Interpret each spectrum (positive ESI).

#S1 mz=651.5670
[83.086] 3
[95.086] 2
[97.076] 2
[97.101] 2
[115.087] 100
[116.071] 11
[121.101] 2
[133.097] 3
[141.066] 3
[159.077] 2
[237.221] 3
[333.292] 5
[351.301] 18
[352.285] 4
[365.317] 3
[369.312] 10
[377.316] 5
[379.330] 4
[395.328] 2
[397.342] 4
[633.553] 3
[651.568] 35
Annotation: C39H75N2O5+; most likely C39H74N2O5 as [M+H]+. No structure assigned. Likely class: Carboxylic acids and derivatives. Estimated probability 0.98. Elutes at 770 s.
Possible structures for C39H74N2O5 [M+H]+ (probability): CCCCCCCCC=CCCCCCCCC(=O)OC(CCCCCCCCCCCCC)CC(=O)NC(CCCN)C(=O)O (in silico), p=0.09; CCCCCCCCC=CCCCCCCCC(=O)OC(CCCCCCCC)CCCCCCC(=O)NC(CCCN)C(=O)O, p=0.07; other, p=0.84
Assigned peaks: 115.087 C5H11N2O+; 116.071 C5H10NO2+; 333.292 C21H37N2O+; 351.301 C21H39N2O2+; 352.285 C21H38NO3+; 369.312 C21H41N2O3+; 377.316 C23H41N2O2+; 651.568 C39H75N2O5+ (precursor)

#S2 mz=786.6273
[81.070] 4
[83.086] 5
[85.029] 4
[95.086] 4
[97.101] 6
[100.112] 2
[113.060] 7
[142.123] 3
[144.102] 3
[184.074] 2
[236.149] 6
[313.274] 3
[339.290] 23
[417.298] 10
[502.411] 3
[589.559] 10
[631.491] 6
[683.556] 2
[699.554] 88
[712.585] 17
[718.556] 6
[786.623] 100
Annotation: [M+H]+ of DGTS 38:5, C48H83NO7 (rule-based lipid annotation). Elutes at 755 s.
Assigned peaks: 81.070 C6H9+; 83.086 C6H11+; 85.029 C4H5O2+; 95.086 C7H11+; 97.101 C7H13+; 113.060 C6H9O2+; 236.149 C10H22NO5+; 339.290 C21H39O3+; 417.298 C26H41O4+; 589.559 C42H71N+•; 631.491 C39H67O6+; 699.554 C44H75O6+; 712.585 C45H78NO5+; 786.623 C48H84NO7+ (precursor)

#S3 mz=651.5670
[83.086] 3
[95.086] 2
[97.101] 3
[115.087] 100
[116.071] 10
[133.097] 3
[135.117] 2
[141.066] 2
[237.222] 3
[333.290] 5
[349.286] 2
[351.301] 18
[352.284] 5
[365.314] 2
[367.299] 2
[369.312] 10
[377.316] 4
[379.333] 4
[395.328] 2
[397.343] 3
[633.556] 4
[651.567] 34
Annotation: C39H75N2O5+; most likely C39H74N2O5 as [M+H]+. No structure assigned. Likely class: Carboxylic acids and derivatives. Estimated probability 0.98. Elutes at 776 s.
Possible structures for C39H74N2O5 [M+H]+ (probability): CCCCCCCCC=CCCCCCCCC(=O)OC(CCCCCCCCCCCCC)CC(=O)NC(CCCN)C(=O)O (in silico), p=0.09; CCCCCCCCC=CCCCCCCCC(=O)OC(CCCCCCCC)CCCCCCC(=O)NC(CCCN)C(=O)O, p=0.07; other, p=0.84
Assigned peaks: 115.087 C5H11N2O+; 116.071 C5H10NO2+; 333.290 C21H37N2O+; 351.301 C21H39N2O2+; 352.284 C21H38NO3+; 369.312 C21H41N2O3+; 377.316 C23H41N2O2+; 379.333 C23H43N2O2+; 651.567 C39H75N2O5+ (precursor)

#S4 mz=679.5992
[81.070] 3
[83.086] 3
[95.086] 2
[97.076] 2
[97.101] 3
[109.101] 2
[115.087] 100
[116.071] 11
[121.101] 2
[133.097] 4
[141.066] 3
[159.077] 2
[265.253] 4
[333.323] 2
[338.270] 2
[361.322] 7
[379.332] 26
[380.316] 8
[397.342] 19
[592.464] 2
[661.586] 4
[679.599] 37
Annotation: C41H79N2O5+; most likely C41H78N2O5 as [M+H]+. No structure assigned. Likely class: Carboxylic acids and derivatives. Estimated probability 0.98. Elutes at 745 s.
Possible structures for C41H78N2O5 [M+H]+ (probability): CCCCCCCCC=CCCCCCCCC(=O)OC(CCCCCCCCCCCCCCC)CC(=O)NC(CCCN)C(=O)O (in silico), p=0.10; CCCCCCCCC=CCCCCCCCC(=O)OC(CCCCCCCCC)CCCCCCCC(=O)NC(CCCN)C(=O)O, p=0.10; other, p=0.80
Assigned peaks: 115.087 C5H11N2O+; 116.071 C5H10NO2+; 361.322 C23H41N2O+; 379.332 C23H43N2O2+; 380.316 C23H42NO3+; 397.342 C23H45N2O3+; 679.599 C41H79N2O5+ (precursor)

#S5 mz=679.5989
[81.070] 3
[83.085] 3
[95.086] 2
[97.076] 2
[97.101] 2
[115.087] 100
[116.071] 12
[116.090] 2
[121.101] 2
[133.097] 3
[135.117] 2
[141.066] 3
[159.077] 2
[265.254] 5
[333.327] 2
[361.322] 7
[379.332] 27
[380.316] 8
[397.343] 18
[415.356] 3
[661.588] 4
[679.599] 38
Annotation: C41H79N2O5+; most likely C41H78N2O5 as [M+H]+. No structure assigned. Likely class: Carboxylic acids and derivatives. Estimated probability 0.98. Elutes at 769 s.
Possible structures for C41H78N2O5 [M+H]+ (probability): CCCCCCCCC=CCCCCCCCC(=O)OC(CCCCCCCCCCCCCCC)CC(=O)NC(CCCN)C(=O)O (in silico), p=0.10; CCCCCCCCC=CCCCCCCCC(=O)OC(CCCCCCCCC)CCCCCCCC(=O)NC(CCCN)C(=O)O, p=0.10; other, p=0.80
Assigned peaks: 115.087 C5H11N2O+; 116.071 C5H10NO2+; 265.254 C18H33O+; 361.322 C23H41N2O+; 379.332 C23H43N2O2+; 380.316 C23H42NO3+; 397.343 C23H45N2O3+; 661.588 C41H77N2O4+; 679.599 C41H79N2O5+ (precursor)

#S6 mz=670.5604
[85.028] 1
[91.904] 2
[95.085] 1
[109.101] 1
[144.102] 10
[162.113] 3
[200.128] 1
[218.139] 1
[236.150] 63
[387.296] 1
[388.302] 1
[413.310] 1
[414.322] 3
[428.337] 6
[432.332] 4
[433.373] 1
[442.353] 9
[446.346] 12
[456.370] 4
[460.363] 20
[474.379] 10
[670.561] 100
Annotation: Level 3: DGTS 29:0 | C39H75NO7 | [M+H]+. Elutes at 769 s.
Assigned peaks: 144.102 C7H14NO2+; 162.113 C7H16NO3+; 236.150 C10H22NO5+; 414.322 C23H44NO5+; 428.337 C24H46NO5+; 432.332 C23H46NO6+; 442.353 C25H48NO5+; 446.346 C24H48NO6+; 456.370 C26H50NO5+; 460.363 C25H50NO6+; 474.379 C26H52NO6+; 670.561 C39H76NO7+ (precursor)

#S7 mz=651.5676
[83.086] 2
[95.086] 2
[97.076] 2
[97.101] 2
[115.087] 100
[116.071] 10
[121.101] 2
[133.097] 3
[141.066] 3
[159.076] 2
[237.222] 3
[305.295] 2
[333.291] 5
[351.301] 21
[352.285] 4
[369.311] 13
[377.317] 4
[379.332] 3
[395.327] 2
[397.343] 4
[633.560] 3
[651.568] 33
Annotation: C39H75N2O5+; most likely C39H74N2O5 as [M+H]+. No structure assigned. Likely class: Carboxylic acids and derivatives. Estimated probability 0.99. Elutes at 758 s.
Possible structures for C39H74N2O5 [M+H]+ (probability): CCCCCCCCC=CCCCCCCCC(=O)OC(CCCCCCCCCCCCC)CC(=O)NC(CCCN)C(=O)O (in silico), p=0.09; CCCCCCCCC=CCCCCCCCC(=O)OC(CCCCCCCC)CCCCCCC(=O)NC(CCCN)C(=O)O, p=0.07; other, p=0.84
Assigned peaks: 115.087 C5H11N2O+; 116.071 C5H10NO2+; 333.291 C21H37N2O+; 351.301 C21H39N2O2+; 352.285 C21H38NO3+; 369.311 C21H41N2O3+; 651.568 C39H75N2O5+ (precursor)

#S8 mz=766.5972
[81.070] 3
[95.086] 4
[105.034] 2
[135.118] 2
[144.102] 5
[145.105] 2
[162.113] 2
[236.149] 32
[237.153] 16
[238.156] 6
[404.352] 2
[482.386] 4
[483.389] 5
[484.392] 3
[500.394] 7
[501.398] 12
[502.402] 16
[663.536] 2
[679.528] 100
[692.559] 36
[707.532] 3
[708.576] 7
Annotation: No confident match or formula. Elutes at 766 s.

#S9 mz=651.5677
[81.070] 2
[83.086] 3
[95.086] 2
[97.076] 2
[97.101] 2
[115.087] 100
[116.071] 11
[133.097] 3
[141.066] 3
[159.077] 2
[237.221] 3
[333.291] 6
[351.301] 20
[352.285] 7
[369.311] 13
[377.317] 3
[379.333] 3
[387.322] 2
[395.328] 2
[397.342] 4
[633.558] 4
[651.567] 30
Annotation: C39H75N2O5+; most likely C39H74N2O5 as [M+H]+. No structure assigned. Likely class: Carboxylic acids and derivatives. Estimated probability 0.99. Elutes at 746 s.
Possible structures for C39H74N2O5 [M+H]+ (probability): CCCCCCCCC=CCCCCCCCC(=O)OC(CCCCCCCCCCCCC)CC(=O)NC(CCCN)C(=O)O (in silico), p=0.09; CCCCCCCCC=CCCCCCCCC(=O)OC(CCCCCCCC)CCCCCCC(=O)NC(CCCN)C(=O)O, p=0.07; other, p=0.84
Assigned peaks: 115.087 C5H11N2O+; 116.071 C5H10NO2+; 333.291 C21H37N2O+; 351.301 C21H39N2O2+; 352.285 C21H38NO3+; 369.311 C21H41N2O3+; 651.567 C39H75N2O5+ (precursor)

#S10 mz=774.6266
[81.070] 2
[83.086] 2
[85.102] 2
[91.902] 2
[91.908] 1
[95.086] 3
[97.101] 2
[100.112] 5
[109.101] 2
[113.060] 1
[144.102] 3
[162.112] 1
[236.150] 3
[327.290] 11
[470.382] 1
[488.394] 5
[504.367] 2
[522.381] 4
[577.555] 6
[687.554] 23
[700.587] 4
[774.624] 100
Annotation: DGTS or DGTA betaine lipid; DGTS 37:4; C47H83NO7; [M+H]+. Only the total of carbons and double bonds is known. Elutes at 779 s.
Assigned peaks: 81.070 C6H9+; 83.086 C6H11+; 85.102 C6H13+; 95.086 C7H11+; 97.101 C7H13+; 100.112 C6H14N+; 109.101 C8H13+; 113.060 C6H9O2+; 144.102 C7H14NO2+; 162.112 C7H16NO3+; 236.150 C10H22NO5+; 327.290 C20H39O3+; 470.382 C27H52NO5+; 488.394 C27H54NO6+; 504.367 C30H50NO5+; 522.381 C30H52NO6+; 577.555 C38H73O3+; 687.554 C43H75O6+; 700.587 C44H78NO5+; 774.624 C47H84NO7+ (precursor)

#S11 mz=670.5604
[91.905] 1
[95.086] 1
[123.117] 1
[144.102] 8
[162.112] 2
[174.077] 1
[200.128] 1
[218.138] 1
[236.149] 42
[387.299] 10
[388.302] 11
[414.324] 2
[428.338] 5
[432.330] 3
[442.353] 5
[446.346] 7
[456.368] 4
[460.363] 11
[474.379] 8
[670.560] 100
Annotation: [M+H]+ of DGTS 29:0, C39H75NO7 (rule-based lipid annotation). Sum composition; the individual chains are not resolved. Elutes at 763 s.
Assigned peaks: 144.102 C7H14NO2+; 162.112 C7H16NO3+; 236.149 C10H22NO5+; 428.338 C24H46NO5+; 442.353 C25H48NO5+; 456.368 C26H50NO5+; 460.363 C25H50NO6+; 474.379 C26H52NO6+; 670.560 C39H76NO7+ (precursor)

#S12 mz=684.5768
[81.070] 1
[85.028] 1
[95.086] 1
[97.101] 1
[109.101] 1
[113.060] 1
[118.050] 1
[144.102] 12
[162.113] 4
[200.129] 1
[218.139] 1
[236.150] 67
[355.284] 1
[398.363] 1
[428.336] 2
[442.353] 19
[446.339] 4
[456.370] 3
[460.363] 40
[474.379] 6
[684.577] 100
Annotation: Fragments are those of a DGTS or DGTA betaine lipid. Mass fits DGTS 30:0, C40H77NO7, as [M+H]+. Sum composition; the individual chains are not resolved. Elutes at 790 s.
Assigned peaks: 144.102 C7H14NO2+; 162.113 C7H16NO3+; 236.150 C10H22NO5+; 442.353 C25H48NO5+; 460.363 C25H50NO6+; 474.379 C26H52NO6+; 684.577 C40H78NO7+ (precursor)

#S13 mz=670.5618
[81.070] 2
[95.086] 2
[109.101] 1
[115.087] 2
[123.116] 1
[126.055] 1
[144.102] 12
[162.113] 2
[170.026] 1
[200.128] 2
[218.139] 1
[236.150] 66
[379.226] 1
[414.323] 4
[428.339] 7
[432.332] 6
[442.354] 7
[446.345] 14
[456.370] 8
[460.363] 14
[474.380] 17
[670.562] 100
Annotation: Fragments are those of a DGTS or DGTA betaine lipid. Mass fits DGTS 29:0, C39H75NO7, as [M+H]+. Sum composition; the individual chains are not resolved. Elutes at 751 s.
Assigned peaks: 144.102 C7H14NO2+; 236.150 C10H22NO5+; 414.323 C23H44NO5+; 428.339 C24H46NO5+; 432.332 C23H46NO6+; 442.354 C25H48NO5+; 456.370 C26H50NO5+; 460.363 C25H50NO6+; 474.380 C26H52NO6+; 670.562 C39H76NO7+ (precursor)

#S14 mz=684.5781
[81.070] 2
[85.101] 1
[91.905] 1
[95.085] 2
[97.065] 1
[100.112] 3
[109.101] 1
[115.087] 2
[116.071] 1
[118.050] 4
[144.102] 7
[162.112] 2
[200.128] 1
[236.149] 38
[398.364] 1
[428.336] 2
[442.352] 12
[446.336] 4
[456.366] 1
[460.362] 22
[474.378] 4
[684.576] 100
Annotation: Fragments are those of a DGTS or DGTA betaine lipid. Mass fits DGTS 30:0, C40H77NO7, as [M+H]+. Only the total of carbons and double bonds is known. Elutes at 778 s.
Assigned peaks: 81.070 C6H9+; 95.085 C7H11+; 100.112 C6H14N+; 118.050 C4H8NO3+; 144.102 C7H14NO2+; 162.112 C7H16NO3+; 236.149 C10H22NO5+; 428.336 C24H46NO5+; 442.352 C25H48NO5+; 460.362 C25H50NO6+; 474.378 C26H52NO6+; 684.576 C40H78NO7+ (precursor)

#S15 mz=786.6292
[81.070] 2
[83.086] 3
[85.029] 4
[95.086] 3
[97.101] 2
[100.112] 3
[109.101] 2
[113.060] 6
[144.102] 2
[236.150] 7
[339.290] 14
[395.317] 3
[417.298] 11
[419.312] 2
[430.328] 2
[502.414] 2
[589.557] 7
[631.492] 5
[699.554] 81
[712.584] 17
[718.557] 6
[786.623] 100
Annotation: Fragments are those of a DGTS or DGTA betaine lipid. Mass fits DGTS 38:5, C48H83NO7, as [M+H]+. Sum composition; the individual chains are not resolved. Elutes at 761 s.
Assigned peaks: 85.029 C4H5O2+; 100.112 C6H14N+; 113.060 C6H9O2+; 236.150 C10H22NO5+; 339.290 C21H39O3+; 589.557 C39H73O3+; 631.492 C39H67O6+; 699.554 C44H75O6+; 786.623 C48H84NO7+ (precursor)

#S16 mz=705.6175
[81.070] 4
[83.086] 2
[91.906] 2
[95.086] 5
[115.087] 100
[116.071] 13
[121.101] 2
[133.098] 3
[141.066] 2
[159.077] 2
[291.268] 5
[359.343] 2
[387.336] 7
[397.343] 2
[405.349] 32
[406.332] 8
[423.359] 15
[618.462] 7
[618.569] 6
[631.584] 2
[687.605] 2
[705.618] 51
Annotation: C43H81N2O5+; most likely C43H80N2O5 as [M+H]+. No structure assigned. Likely class: Carboxylic acids and derivatives. Estimated probability 0.96. Elutes at 770 s.
Possible structures for C43H80N2O5 [M+H]+ (probability): CCCCCCCCC=CCCCCCCCC(=O)OC(CCCCCCCC=CCCCCCCCC)CC(=O)NC(CCCN)C(=O)O (in silico), p=0.19; CCCCCCCCC=CCCCCCCCC(=O)OC(C=CCCCCCCCC)CCCCCCCCC(=O)NC(CCCN)C(=O)O, p=0.06; other, p=0.75
Assigned peaks: 81.070 C6H9+; 95.086 C7H11+; 115.087 C5H11N2O+; 116.071 C5H10NO2+; 291.268 C20H35O+; 387.336 C25H43N2O+; 405.349 C25H45N2O2+; 406.332 C25H44NO3+; 423.359 C25H47N2O3+; 705.618 C43H81N2O5+ (precursor)

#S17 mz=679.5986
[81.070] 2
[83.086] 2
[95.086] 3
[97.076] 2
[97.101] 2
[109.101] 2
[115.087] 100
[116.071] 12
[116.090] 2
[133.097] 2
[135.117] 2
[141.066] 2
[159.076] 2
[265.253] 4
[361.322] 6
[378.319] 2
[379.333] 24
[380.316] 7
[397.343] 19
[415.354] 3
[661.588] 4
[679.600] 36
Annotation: C41H79N2O5+; most likely C41H78N2O5 as [M+H]+. No structure assigned. Likely class: Carboxylic acids and derivatives. Estimated probability 0.98. Elutes at 751 s.
Possible structures for C41H78N2O5 [M+H]+ (probability): CCCCCCCCC=CCCCCCCCC(=O)OC(CCCCCCCCCCCCCCC)CC(=O)NC(CCCN)C(=O)O (in silico), p=0.10; CCCCCCCCC=CCCCCCCCC(=O)OC(CCCCCCCCC)CCCCCCCC(=O)NC(CCCN)C(=O)O, p=0.10; other, p=0.80
Assigned peaks: 115.087 C5H11N2O+; 116.071 C5H10NO2+; 265.253 C18H33O+; 361.322 C23H41N2O+; 379.333 C23H43N2O2+; 380.316 C23H42NO3+; 397.343 C23H45N2O3+; 679.600 C41H79N2O5+ (precursor)

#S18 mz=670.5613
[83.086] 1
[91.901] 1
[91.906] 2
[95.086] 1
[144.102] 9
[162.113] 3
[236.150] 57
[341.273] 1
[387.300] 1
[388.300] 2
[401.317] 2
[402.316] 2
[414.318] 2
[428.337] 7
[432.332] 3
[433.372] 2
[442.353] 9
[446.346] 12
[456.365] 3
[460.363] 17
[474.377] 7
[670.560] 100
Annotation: DGTS or DGTA betaine lipid; DGTS 29:0; C39H75NO7; [M+H]+. Only the total of carbons and double bonds is known. Elutes at 775 s.
Assigned peaks: 144.102 C7H14NO2+; 162.113 C7H16NO3+; 236.150 C10H22NO5+; 428.337 C24H46NO5+; 432.332 C23H46NO6+; 442.353 C25H48NO5+; 446.346 C24H48NO6+; 460.363 C25H50NO6+; 474.377 C26H52NO6+; 670.560 C39H76NO7+ (precursor)

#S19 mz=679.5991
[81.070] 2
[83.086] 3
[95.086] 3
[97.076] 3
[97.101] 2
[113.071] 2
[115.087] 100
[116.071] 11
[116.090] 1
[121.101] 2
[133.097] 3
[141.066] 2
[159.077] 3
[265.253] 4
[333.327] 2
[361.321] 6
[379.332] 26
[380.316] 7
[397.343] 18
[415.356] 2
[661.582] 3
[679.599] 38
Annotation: C41H79N2O5+; most likely C41H78N2O5 as [M+H]+. No structure assigned. Likely class: Carboxylic acids and derivatives. Estimated probability 0.98. Elutes at 763 s.
Possible structures for C41H78N2O5 [M+H]+ (probability): CCCCCCCCC=CCCCCCCCC(=O)OC(CCCCCCCCCCCCCCC)CC(=O)NC(CCCN)C(=O)O (in silico), p=0.10; CCCCCCCCC=CCCCCCCCC(=O)OC(CCCCCCCCC)CCCCCCCC(=O)NC(CCCN)C(=O)O, p=0.10; other, p=0.80
Assigned peaks: 115.087 C5H11N2O+; 116.071 C5H10NO2+; 361.321 C23H41N2O+; 379.332 C23H43N2O2+; 380.316 C23H42NO3+; 397.343 C23H45N2O3+; 679.599 C41H79N2O5+ (precursor)

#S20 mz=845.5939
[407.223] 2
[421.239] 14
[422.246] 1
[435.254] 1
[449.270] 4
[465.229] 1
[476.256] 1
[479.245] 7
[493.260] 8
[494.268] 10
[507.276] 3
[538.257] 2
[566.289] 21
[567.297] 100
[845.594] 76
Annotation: No confident match or formula. Elutes at 775 s.

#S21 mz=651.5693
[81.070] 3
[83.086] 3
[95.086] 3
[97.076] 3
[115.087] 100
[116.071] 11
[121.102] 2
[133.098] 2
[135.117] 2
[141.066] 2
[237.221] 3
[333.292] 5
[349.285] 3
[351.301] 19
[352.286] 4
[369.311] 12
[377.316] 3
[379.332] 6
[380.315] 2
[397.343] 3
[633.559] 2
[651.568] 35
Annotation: C39H75N2O5+; most likely C39H74N2O5 as [M+H]+. No structure assigned. Likely class: Carboxylic acids and derivatives. Estimated probability 0.97. Elutes at 782 s.
Possible structures for C39H74N2O5 [M+H]+ (probability): CCCCCCCCC=CCCCCCCCC(=O)OC(CCCCCCCCCCCCC)CC(=O)NC(CCCN)C(=O)O (in silico), p=0.09; CCCCCCCCC=CCCCCCCCC(=O)OC(CCCCCCCC)CCCCCCC(=O)NC(CCCN)C(=O)O, p=0.07; other, p=0.84
Assigned peaks: 115.087 C5H11N2O+; 116.071 C5H10NO2+; 333.292 C21H37N2O+; 351.301 C21H39N2O2+; 352.286 C21H38NO3+; 369.311 C21H41N2O3+; 379.332 C23H43N2O2+; 651.568 C39H75N2O5+ (precursor)

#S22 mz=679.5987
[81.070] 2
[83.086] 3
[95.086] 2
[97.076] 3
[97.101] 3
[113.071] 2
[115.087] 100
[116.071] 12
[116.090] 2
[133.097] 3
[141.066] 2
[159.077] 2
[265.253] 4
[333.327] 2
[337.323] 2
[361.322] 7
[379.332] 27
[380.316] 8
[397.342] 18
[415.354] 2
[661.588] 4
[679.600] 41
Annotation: C41H79N2O5+; most likely C41H78N2O5 as [M+H]+. No structure assigned. Likely class: Carboxylic acids and derivatives. Estimated probability 0.98. Elutes at 757 s.
Possible structures for C41H78N2O5 [M+H]+ (probability): CCCCCCCCC=CCCCCCCCC(=O)OC(CCCCCCCCCCCCCCC)CC(=O)NC(CCCN)C(=O)O (in silico), p=0.10; CCCCCCCCC=CCCCCCCCC(=O)OC(CCCCCCCCC)CCCCCCCC(=O)NC(CCCN)C(=O)O, p=0.10; other, p=0.80
Assigned peaks: 115.087 C5H11N2O+; 116.071 C5H10NO2+; 265.253 C18H33O+; 361.322 C23H41N2O+; 379.332 C23H43N2O2+; 380.316 C23H42NO3+; 397.342 C23H45N2O3+; 679.600 C41H79N2O5+ (precursor)

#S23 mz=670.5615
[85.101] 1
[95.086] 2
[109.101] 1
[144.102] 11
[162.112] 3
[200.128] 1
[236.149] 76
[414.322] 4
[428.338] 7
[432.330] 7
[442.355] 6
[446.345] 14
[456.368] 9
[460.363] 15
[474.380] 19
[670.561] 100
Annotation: Lipid: DGTS 29:0 (C39H75NO7, [M+H]+). Sum composition; the individual chains are not resolved. Elutes at 757 s.
Assigned peaks: 144.102 C7H14NO2+; 236.149 C10H22NO5+; 414.322 C23H44NO5+; 428.338 C24H46NO5+; 442.355 C25H48NO5+; 456.368 C26H50NO5+; 460.363 C25H50NO6+; 474.380 C26H52NO6+; 670.561 C39H76NO7+ (precursor)

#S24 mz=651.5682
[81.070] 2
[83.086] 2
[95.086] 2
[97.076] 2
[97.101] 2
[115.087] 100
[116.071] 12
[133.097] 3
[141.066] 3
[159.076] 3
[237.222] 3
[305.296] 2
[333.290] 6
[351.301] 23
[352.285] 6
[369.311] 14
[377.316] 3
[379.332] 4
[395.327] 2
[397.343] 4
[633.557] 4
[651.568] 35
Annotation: C39H75N2O5+; most likely C39H74N2O5 as [M+H]+. No structure assigned. Likely class: Carboxylic acids and derivatives. Estimated probability 0.99. Elutes at 752 s.
Possible structures for C39H74N2O5 [M+H]+ (probability): CCCCCCCCC=CCCCCCCCC(=O)OC(CCCCCCCCCCCCC)CC(=O)NC(CCCN)C(=O)O (in silico), p=0.09; CCCCCCCCC=CCCCCCCCC(=O)OC(CCCCCCCC)CCCCCCC(=O)NC(CCCN)C(=O)O, p=0.07; other, p=0.84
Assigned peaks: 115.087 C5H11N2O+; 116.071 C5H10NO2+; 333.290 C21H37N2O+; 351.301 C21H39N2O2+; 352.285 C21H38NO3+; 369.311 C21H41N2O3+; 651.568 C39H75N2O5+ (precursor)

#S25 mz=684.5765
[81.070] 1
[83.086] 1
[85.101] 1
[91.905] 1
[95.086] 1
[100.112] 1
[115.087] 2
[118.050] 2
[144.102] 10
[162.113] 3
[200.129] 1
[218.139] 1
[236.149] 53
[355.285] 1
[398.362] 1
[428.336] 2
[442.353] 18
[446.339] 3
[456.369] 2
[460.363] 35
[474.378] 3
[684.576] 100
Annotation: Fragments are those of a DGTS or DGTA betaine lipid. Mass fits DGTS 30:0, C40H77NO7, as [M+H]+. Sum composition; the individual chains are not resolved. Elutes at 784 s.
Assigned peaks: 144.102 C7H14NO2+; 162.113 C7H16NO3+; 236.149 C10H22NO5+; 442.353 C25H48NO5+; 460.363 C25H50NO6+; 474.378 C26H52NO6+; 684.576 C40H78NO7+ (precursor)

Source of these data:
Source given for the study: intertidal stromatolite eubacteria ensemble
Instrument: Q Exactive
Preparation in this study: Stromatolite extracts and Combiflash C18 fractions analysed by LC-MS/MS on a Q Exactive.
Sample metadata: flag: 7; setting: intertidal pool; material: stromatolite
Title: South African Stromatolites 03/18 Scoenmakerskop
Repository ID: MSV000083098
